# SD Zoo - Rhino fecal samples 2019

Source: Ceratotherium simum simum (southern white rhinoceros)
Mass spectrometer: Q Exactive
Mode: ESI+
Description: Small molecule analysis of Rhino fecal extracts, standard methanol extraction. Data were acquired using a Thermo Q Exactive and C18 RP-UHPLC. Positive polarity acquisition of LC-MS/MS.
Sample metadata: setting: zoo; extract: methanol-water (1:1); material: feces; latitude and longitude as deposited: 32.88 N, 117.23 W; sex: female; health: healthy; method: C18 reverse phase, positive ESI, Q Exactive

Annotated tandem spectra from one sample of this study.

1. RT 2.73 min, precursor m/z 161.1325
55.055 33 C4H7+
69.070 56 C5H9+ loss of C7H8
81.070 59 C6H9+ loss of C6H8
91.054 72 C7H7+ loss of C5H10
93.070 34 C7H9+ loss of C5H8
105.070 275 C8H9+ loss of C4H8
107.085 19
117.070 19
119.086 526 C9H11+ loss of C3H6
120.088 21
133.101 232 C10H13+ loss of C2H4
159.117 18
161.132 999 C12H17+ precursor
Annotation: The ion is C12H17+.

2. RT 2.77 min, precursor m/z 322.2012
55.055 101 C4H7+
83.049 57 C5H7O+
101.060 191 C5H9O2+
120.886 13
122.999 13
176.143 33 C12H18N+
185.160 14
201.094 15
204.138 416 C13H18NO+
205.141 19
222.129 24 C16H16N+
222.149 296 C13H20NO2+
223.151 20
322.201 999 C18H28NO4+ precursor
Annotation: The ion is C18H28NO4+.

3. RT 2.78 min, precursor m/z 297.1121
64.973 58
107.049 167 C7H7O+
123.043 82
131.049 342 C9H7O+
175.076 79 C11H11O2+
185.059 95 C12H9O2+
209.096 80 C15H13O+ loss of C3H4O3
237.091 999 C16H13O2+ loss of C2H4O2
251.106 168 C17H15O2+ loss of CH2O2
253.087 77
261.091 251 C18H13O2+ loss of 2 H2O
279.072 118
279.101 622 C18H15O3+ loss of H2O
297.110 446 C18H17O4+ precursor
Annotation: The ion is C18H17O4+.

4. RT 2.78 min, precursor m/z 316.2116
84.081 253 C5H10N+
101.060 60 C5H9O2+
112.076 356 C6H10NO+
130.086 999 C6H12NO2+
131.089 37
316.212 181 C16H30NO5+ precursor
Annotation: Ion C16H30NO5+, likely [M+H]+ of C16H29NO5; structure open.

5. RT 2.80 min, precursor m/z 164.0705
69.070 55
79.054 36
81.070 48 C6H9+ loss of C3HNO2
91.054 57 C7H7+ loss of C2H3NO2
93.070 179 C7H9+ loss of C2HNO2
95.085 64
107.085 299
113.964 40
121.101 124
135.117 70
136.076 999 C8H10NO+ loss of CO
141.978 54
147.044 38
164.070 232 C9H10NO2+ precursor
Annotation: The ion is C9H10NO2+.
Candidates for C9H11NO3 [M+H-H2O]+, with the chance of each: Tyrosine, NC(Cc1ccc(O)cc1)C(=O)O (0.15); 2-(2-imino-6-oxocyclohexylidene)propanoic acid, CC(C(=O)O)=C1C(=N)CCCC1=O (0.05); CC(=O)c1c(CO)cnc(C)c1O (0.04); 3-Hydroxyphenylalanine, NC(Cc1cccc(O)c1)C(=O)O (0.03); none of these (0.73)

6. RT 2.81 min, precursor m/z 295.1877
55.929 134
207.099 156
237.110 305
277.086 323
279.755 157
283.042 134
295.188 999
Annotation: Not annotated.

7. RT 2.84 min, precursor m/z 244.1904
84.081 279 C5H10N+
101.060 97 C5H9O2+
112.076 317 C6H10NO+
127.075 57 C7H11O2+
130.086 999 C6H12NO2+
244.190 99 C13H26NO3+ precursor
Annotation: Ion C13H26NO3+, likely [M+H]+ of C13H25NO3; structure open.

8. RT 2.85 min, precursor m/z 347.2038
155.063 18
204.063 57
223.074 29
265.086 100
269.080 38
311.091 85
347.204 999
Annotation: Unknown.
